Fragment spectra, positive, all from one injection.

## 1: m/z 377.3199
mid (5-30%): 57.0702 [C4H9+], 81.0700 [C6H9+], 159.1169 [C12H15+], 251.1792 [C19H23+], 252.1859, 253.1951 [C19H25+]. high (above 30% of base peak): 69.0700 [C5H9+], 83.0856 [C6H11+], 157.1013 [C12H13+], 377.3201 [C28H41+ precursor].
Assignment: Composition C28H41+; not identified further. Class: Steroids and steroid derivatives. Eluted at 449 s.

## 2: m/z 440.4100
mid (5-30%): 62.0603 [C2H8NO+], 81.0700 [C6H9+], 85.0649 [C5H9O+], 102.0915 [C5H12NO+], 123.1169 [C9H15+], 300.2899 [C18H38NO2+], 341.3242. high (above 30% of base peak): 283.2634 [C18H35O2+], 340.3210 [C21H42NO2+], 440.4098 [C27H54NO3+ precursor].
Assignment: C27H54NO3+; most likely C27H53NO3 as [M+H]+. No structure assigned. Class: Fatty Acyls. Eluted at 449 s.
Possible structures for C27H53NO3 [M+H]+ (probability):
- CCCCCCCCCCCCCCCC(=O)OCCN1C(C)(C)CC(O)CC1(C)C (in silico), p=0.20
- none of these, p=0.80

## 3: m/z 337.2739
mid (5-30%): 55.0546 [C4H7+], 57.0338 [C3H5O+], 69.0700 [C5H9+], 83.0856 [C6H11+], 97.1013 [C7H13+], 109.1013 [C8H13+]. high (above 30% of base peak): 67.0544 [C5H7+], 81.0700 [C6H9+], 95.0856 [C7H11+], 337.2738 [C21H37O3+ precursor].
Assignment: Composition C21H37O3+; not identified further. Eluted at 450 s.

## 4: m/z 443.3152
mid (5-30%): 57.0702 [C4H9+], 81.0700 [C6H9+], 95.0856 [C7H11+], 137.0599 [C8H9O2+], 283.1699 [C19H23O2+], 301.1799 [C19H25O3+], 397.3115 [C27H41O2+ (loss of CH2O2)], 425.3069. high (above 30% of base peak): 69.0700 [C5H9+], 83.0856 [C6H11+].
Assignment: Composition C28H43O4+; not identified further. Eluted at 451 s.

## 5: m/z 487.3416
mid (5-30%): 81.0700 [C6H9+], 93.0700 [C7H9+], 95.0856 [C7H11+], 107.0857 [C8H11+], 135.1169 [C10H15+], 275.2007 [C18H27O2+], 293.2114 [C18H29O3+]. high (above 30% of base peak): 109.0649 [C7H9O+], 137.0599 [C8H9O2+], 165.1276 [C11H17O+].
Assignment: Composition C30H47O5+; not identified further. Eluted at 452 s.

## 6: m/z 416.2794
mid (5-30%): 58.0655 [C3H8N+], 123.1169 [C9H15+], 137.1326 [C10H17+], 138.0551 [C7H8NO2+]. high (above 30% of base peak): 67.0544 [C5H7+], 81.0700 [C6H9+], 95.0856 [C7H11+], 109.1013 [C8H13+], 120.0445 [C7H6NO+], 279.2319 [C18H31O2+].
Assignment: C25H38NO4+; most likely C25H37NO4 as [M+H]+. No structure assigned. Eluted at 452 s.

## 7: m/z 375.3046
mid (5-30%): 83.0856 [C6H11+], 157.1013 [C12H13+], 209.1325 [C16H17+], 223.1481 [C17H19+], 235.1482 [C18H19+], 249.1638 [C19H21+], 250.1710 [C19H22+•], 251.1791 [C19H23+]. high (above 30% of base peak): 69.0700 [C5H9+], 375.3043 [C28H39+ precursor].
Assignment: Composition C28H39+; not identified further. Eluted at 452 s.

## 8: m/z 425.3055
mid (5-30%): 107.0856 [C8H11+], 120.0808, 121.1013, 321.2426 [C20H33O3+]. high (above 30% of base peak): 69.0700 [C5H9+], 83.0855 [C6H11+], 95.0856 [C7H11+], 166.0861, 407.2953 [C28H39O2+ (loss of H2O)], 425.3051 [C28H41O3+ precursor].
Assignment: The ion is best explained as C28H41O3+. May be an in-source fragment of scan 4. Eluted at 453 s.

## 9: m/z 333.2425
mid (5-30%): 57.0702 [C4H9+], 93.0699 [C7H9+], 95.0855 [C7H11+], 107.0855 [C8H11+], 125.1325 [C9H17+]. high (above 30% of base peak): 69.0700 [C5H9+], 83.0855 [C6H11+], 149.1325 [C11H17+], 191.1067 [C12H15O2+], 315.2315 [C21H31O2+ (loss of H2O)].
Assignment: Composition C21H33O3+; not identified further. Eluted at 454 s.

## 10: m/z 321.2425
mid (5-30%): 67.0544 [C5H7+], 81.0335 [C5H5O+], 81.0699 [C6H9+], 83.0855 [C6H11+], 95.0492 [C6H7O+], 275.2005 [C18H27O2+ (loss of C2H6O)]. high (above 30% of base peak): 109.0648 [C7H9O+], 137.0598 [C8H9O2+], 165.1274 [C11H17O+], 321.2421 [C20H33O3+ precursor].
Assignment: Composition C20H33O3+; not identified further. May be an in-source fragment of scan 8. Eluted at 456 s.

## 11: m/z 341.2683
high (above 30% of base peak): 60.0447, 69.0700 [C5H9+], 81.0699 [C6H9+], 83.0856 [C6H11+], 95.0855 [C7H11+], 97.1012 [C7H13+], 121.1012, 135.1168 [C10H15+], 277.2160 [C18H29O2+ (loss of C2H8O2)], 298.2740.
Assignment: Composition C20H37O4+; not identified further. Eluted at 456 s.

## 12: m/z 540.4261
low (below 5%): 62.0603 [C2H8NO+], 284.2664. mid (5-30%): 81.0699 [C6H9+], 84.0808 [C5H10N+], 102.0914 [C5H12NO+], 341.3242. high (above 30% of base peak): 123.1169 [C9H15+], 283.2632 [C18H35O2+], 340.3208 [C21H42NO2+], 540.4262 [C31H58NO6+ precursor].
Assignment: Composition C31H58NO6+; not identified further. Class: Fatty Acyls. Eluted at 457 s.

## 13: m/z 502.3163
mid (5-30%): 85.0648 [C5H9O+], 91.0542 [C7H7+], 111.0805, 127.0754, 153.0910 [C9H13O2+], 171.1016 [C9H15O3+], 189.1123 [C9H17O4+], 502.3212 [C29H44NO6+ precursor]. high (above 30% of base peak): 133.1013, 149.0962 [C10H13O+].
Assignment: Level 3: C29H40O6 | [M+NH4]+ | CCCc1ccc(C2OC(C(O)CO)C3OC(c4ccc(CCC)cc4)OC(CCC)C3O2)cc1 or isomer. Eluted at 457 s.

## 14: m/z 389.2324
mid (5-30%): 81.0700 [C6H9+], 95.0856 [C7H11+], 109.1013 [C8H13+], 135.1169 [C10H15+], 137.1326 [C10H17+], 181.0496 [C9H9O4+], 372.2249. high (above 30% of base peak): 179.0340 [C9H7O4+], 197.0447 [C9H9O5+], 371.2216 [C23H31O4+ (loss of H2O)].
Assignment: Composition C23H33O5+; not identified further. Eluted at 458 s.

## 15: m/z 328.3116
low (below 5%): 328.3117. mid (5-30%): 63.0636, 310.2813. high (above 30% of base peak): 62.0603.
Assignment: Unknown. Eluted at 458 s.

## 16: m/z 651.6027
low (below 5%): 308.2948 [C20H38NO+]. mid (5-30%): 309.2782 [C20H37O2+], 327.3088. high (above 30% of base peak): 62.0603 [C2H8NO+], 326.3054 [C20H40NO2+].
Assignment: Composition C40H79N2O4+; not identified further. Class: Organonitrogen compounds. Eluted at 458 s.

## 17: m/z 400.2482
mid (5-30%): 81.0700 [C6H9+], 84.0445 [C4H6NO+], 105.0700 [C8H9+], 107.0856 [C8H11+], 178.0864 [C10H12NO2+], 382.2374 [C24H32NO3+ (loss of H2O)]. high (above 30% of base peak): 145.1013 [C11H13+], 196.0970 [C10H14NO3+], 201.1640 [C15H21+], 400.2481 [C24H34NO4+ precursor].
Assignment: Tentative: Altersetin (C24H33NO4, [M+H]+), C1(C)CCC2C(C=CC(C=CC=CC)C2(C)C(O)=C2C(=O)C(C(C)O)N=C2O)C1, or a close isomer. Ambiguous: CC=CC=CC1C=CC2CC(C)CCC2C1(C)C(=O)c1c(O)[nH]c(C(C)O)c1O fits too. Eluted at 459 s.

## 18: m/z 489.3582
mid (5-30%): 119.0856 [C9H11+], 161.1326 [C12H17+], 489.3636 [C30H49O5+ precursor]. high (above 30% of base peak): 81.0700 [C6H9+], 95.0856 [C7H11+], 109.0649 [C7H9O+], 137.0598 [C8H9O2+], 165.1275 [C11H17O+], 275.2007 [C18H27O2+], 293.2113 [C18H29O3+].
Assignment: Composition C30H49O5+; not identified further. Eluted at 459 s.

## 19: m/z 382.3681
low (below 5%): 126.1279 [C8H16N+]. mid (5-30%): 55.0546 [C4H7+], 81.0700 [C6H9+], 83.0856 [C6H11+], 284.2661, 301.2932. high (above 30% of base peak): 62.0603 [C2H8NO+], 283.2633 [C18H35O2+ (loss of C6H13N)], 300.2898 [C18H38NO2+ (loss of C6H10)], 382.3680 [C24H48NO2+ precursor].
Assignment: [M+H]+ of NAE 22:1, C24H47NO2 (rule-based lipid annotation). Eluted at 460 s.

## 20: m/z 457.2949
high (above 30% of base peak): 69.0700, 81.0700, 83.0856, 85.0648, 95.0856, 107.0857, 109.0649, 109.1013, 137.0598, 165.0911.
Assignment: Unassigned. Eluted at 463 s.

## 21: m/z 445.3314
mid (5-30%): 57.0702 [C4H9+], 81.0336 [C5H5O+], 95.0856 [C7H11+], 125.1326 [C9H17+], 428.3250. high (above 30% of base peak): 69.0700 [C5H9+], 83.0856 [C6H11+], 409.3112 [C28H41O2+ (loss of 2 H2O)], 427.3213 [C28H43O3+ (loss of H2O)], 445.3364 [C28H45O4+ precursor].
Assignment: Composition C28H45O4+; not identified further. Eluted at 463 s.

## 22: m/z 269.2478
high (above 30% of base peak): 57.0702 [C4H9+], 69.0700 [C5H9+], 81.0699 [C6H9+], 83.0855 [C6H11+], 95.0856 [C7H11+], 97.1013 [C7H13+], 121.1013, 135.1169 [C10H15+], 219.2109 [C16H27+ (loss of CH6O2)], 237.2214 [C16H29O+ (loss of CH4O)].
Assignment: Composition C17H33O2+; not identified further. Class: Fatty Acyls. Eluted at 464 s.
Possible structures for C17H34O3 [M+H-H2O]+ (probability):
- methyl 7-hydroxyhexadecanoate, CCCCCCCCCC(O)CCCCCC(=O)OC, p=0.07
- methyl 10-hydroxyhexadecanoate, CCCCCCC(O)CCCCCCCCC(=O)OC, p=0.07
- methyl 8-hydroxyhexadecanoate, CCCCCCCCC(O)CCCCCCC(=O)OC, p=0.06
- methyl 6-hydroxyhexadecanoate, CCCCCCCCCCC(O)CCCCC(=O)OC, p=0.05
- methyl 9-hydroxyhexadecanoate, CCCCCCCC(O)CCCCCCCC(=O)OC, p=0.03
- none of these, p=0.72

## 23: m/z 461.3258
mid (5-30%): 57.0702 [C4H9+], 81.0699 [C6H9+], 95.0856 [C7H11+], 127.0755 [C7H11O2+], 306.2790. high (above 30% of base peak): 69.0700 [C5H9+], 83.0856 [C6H11+], 317.2473 [C21H33O2+], 425.3065 [C28H41O3+ (loss of 2 H2O)], 461.3250 [C28H45O5+ precursor].
Assignment: Composition C28H45O5+; not identified further. Eluted at 464 s.

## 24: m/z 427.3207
mid (5-30%): 57.0702 [C4H9+], 83.0855 [C6H11+], 95.0855 [C7H11+], 125.1325 [C9H17+], 267.1743 [C19H23O+], 283.1695 [C19H23O2+], 285.1848 [C19H25O2+], 391.3002 [C28H39O+ (loss of 2 H2O)], 409.3120. high (above 30% of base peak): 69.0700 [C5H9+].
Assignment: Composition C28H43O3+; not identified further. Class: Steroids and steroid derivatives. Eluted at 464 s.

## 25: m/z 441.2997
mid (5-30%): 57.0702 [C4H9+], 81.0699 [C6H9+], 85.0648 [C5H9O+], 95.0856 [C7H11+], 179.1066 [C11H15O2+], 340.3206, 441.2964 [C28H41O4+ precursor]. high (above 30% of base peak): 69.0700 [C5H9+], 83.0855 [C6H11+], 125.1325 [C9H17+].
Assignment: Composition C28H41O4+; not identified further. Eluted at 465 s.

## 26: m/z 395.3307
mid (5-30%): 57.0702 [C4H9+], 125.1325 [C9H17+], 211.1482 [C16H19+], 251.1793 [C19H23+], 253.1950 [C19H25+], 311.2370 [C22H31O+ (loss of C6H12)], 377.3202 [C28H41+ (loss of H2O)], 395.3306 [C28H43O+ precursor]. high (above 30% of base peak): 69.0700 [C5H9+], 83.0855 [C6H11+].
Assignment: Composition C28H43O+; not identified further. Eluted at 466 s.

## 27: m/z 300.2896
mid (5-30%): 57.0702 [C4H9+], 71.0856 [C5H11+], 95.0855 [C7H11+], 257.2669, 259.0600, 259.2727, 283.2627 [C18H35O2+ (loss of NH3)], 300.2896 [C18H38NO2+ precursor]. high (above 30% of base peak): 62.0603 [C2H8NO+], 258.2699.
Assignment: [M+H]+ of NAE 16:0, C18H37NO2 (rule-based lipid annotation). Eluted at 466 s.

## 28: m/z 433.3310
mid (5-30%): 67.0544 [C5H7+], 81.0699 [C6H9+], 95.0856 [C7H11+], 275.2007 [C18H27O2+], 294.2144, 433.3362 [C27H45O4+ precursor]. high (above 30% of base peak): 109.0648 [C7H9O+], 137.0598 [C8H9O2+], 165.1275 [C11H17O+], 293.2112 [C18H29O3+].
Assignment: The ion is best explained as C27H45O4+. Eluted at 467 s.

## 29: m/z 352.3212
mid (5-30%): 67.0544 [C5H7+], 69.0700 [C5H9+], 81.0700 [C6H9+], 90.0550 [C3H8NO2+], 95.0856 [C7H11+], 109.1012 [C8H13+], 121.1011, 306.2795 [C20H36NO+ (loss of C2H6O)], 352.3210 [C22H42NO2+ precursor]. high (above 30% of base peak): 62.0603 [C2H8NO+].
Assignment: Lipid: NAE 20:2 (C22H41NO2, [M+H]+). Eluted at 469 s.

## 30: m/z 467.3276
mid (5-30%): 69.0700 [C5H9+], 81.0699 [C6H9+], 95.0856 [C7H11+], 130.0653 [C9H8N+], 146.0602 [C9H8NO+], 189.0741, 421.3209 [C28H41N2O+ (loss of CH2O2)]. high (above 30% of base peak): 159.0917 [C10H11N2+], 188.0707 [C11H10NO2+], 205.0973 [C11H13N2O2+].
Assignment: C29H43N2O3+; most likely C29H42N2O3 as [M+H]+. No structure assigned. Class: Carboxylic acids and derivatives. Eluted at 470 s.

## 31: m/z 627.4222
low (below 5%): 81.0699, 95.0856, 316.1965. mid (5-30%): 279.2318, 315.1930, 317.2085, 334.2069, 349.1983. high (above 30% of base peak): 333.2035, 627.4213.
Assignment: Not annotated. Eluted at 472 s.

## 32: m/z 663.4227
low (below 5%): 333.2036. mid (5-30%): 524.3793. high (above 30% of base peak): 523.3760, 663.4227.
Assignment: No annotation. Eluted at 472 s.

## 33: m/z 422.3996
low (below 5%): 84.0808 [C5H10N+]. mid (5-30%): 102.0914 [C5H12NO+], 341.3241, 422.3991 [C27H52NO2+ precursor]. high (above 30% of base peak): 283.2632 [C18H35O2+], 340.3208 [C21H42NO2+ (loss of C6H10)].
Assignment: Composition C27H52NO2+; not identified further. Eluted at 473 s.

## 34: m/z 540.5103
low (below 5%): 113.0961 [C7H13O+], 171.1577, 354.3367 [C22H44NO2+]. mid (5-30%): 340.3207 [C21H42NO2+]. high (above 30% of base peak): 156.1384 [C9H18NO+], 170.1540 [C10H20NO+], 540.5101 [C32H66N3O3+ precursor].
Assignment: C32H66N3O3+ fits the precursor and fragments; [M+H]+ of C32H65N3O3. Structure not assigned. Eluted at 474 s.

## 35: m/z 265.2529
mid (5-30%): 69.0700 [C5H9+], 83.0856 [C6H11+], 135.1169 [C10H15+], 247.2422 [C18H31+ (loss of H2O)]. high (above 30% of base peak): 81.0700 [C6H9+], 95.0856 [C7H11+], 109.1013 [C8H13+], 123.1169 [C9H15+], 137.1326 [C10H17+], 265.2527 [C18H33O+ precursor].
Assignment: Composition C18H33O+; not identified further. Eluted at 474 s.

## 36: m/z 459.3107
mid (5-30%): 57.0702 [C4H9+], 83.0855 [C6H11+], 95.0855 [C7H11+], 107.0856 [C8H11+], 125.1325 [C9H17+], 191.1067 [C12H15O2+], 316.2351. high (above 30% of base peak): 69.0700 [C5H9+], 149.1325 [C11H17+], 315.2317 [C21H31O2+].
Assignment: Composition C28H43O5+; not identified further. Class: Prenol lipids. Eluted at 474 s.

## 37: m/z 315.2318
mid (5-30%): 57.0702 [C4H9+], 81.0699 [C6H9+], 83.0855 [C6H11+], 93.0699 [C7H9+], 95.0856 [C7H11+], 107.0856 [C8H11+], 121.1012, 149.1325 [C11H17+]. high (above 30% of base peak): 69.0700 [C5H9+], 315.2310 [C21H31O2+ precursor].
Assignment: Composition C21H31O2+; not identified further. Eluted at 475 s.

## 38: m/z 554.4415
mid (5-30%): 81.0700 [C6H9+], 184.1698 [C11H22NO+], 249.0735, 333.2036, 341.3243. high (above 30% of base peak): 102.0914 [C5H12NO+], 123.1169 [C9H15+], 283.2633 [C18H35O2+], 340.3209 [C21H42NO2+], 554.4407 [C32H60NO6+ precursor].
Assignment: Composition C32H60NO6+; not identified further. Class: Fatty Acyls. Eluted at 475 s.

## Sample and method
Organism or sample type: Alternaria
Mass spectrometer: Q Exactive
Preparation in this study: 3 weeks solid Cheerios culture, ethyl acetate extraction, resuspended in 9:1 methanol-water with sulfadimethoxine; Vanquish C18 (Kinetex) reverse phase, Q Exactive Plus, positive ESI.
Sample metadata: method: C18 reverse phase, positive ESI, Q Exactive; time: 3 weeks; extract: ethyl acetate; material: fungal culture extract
Study: Chemical and Genetic Fungal Diversity
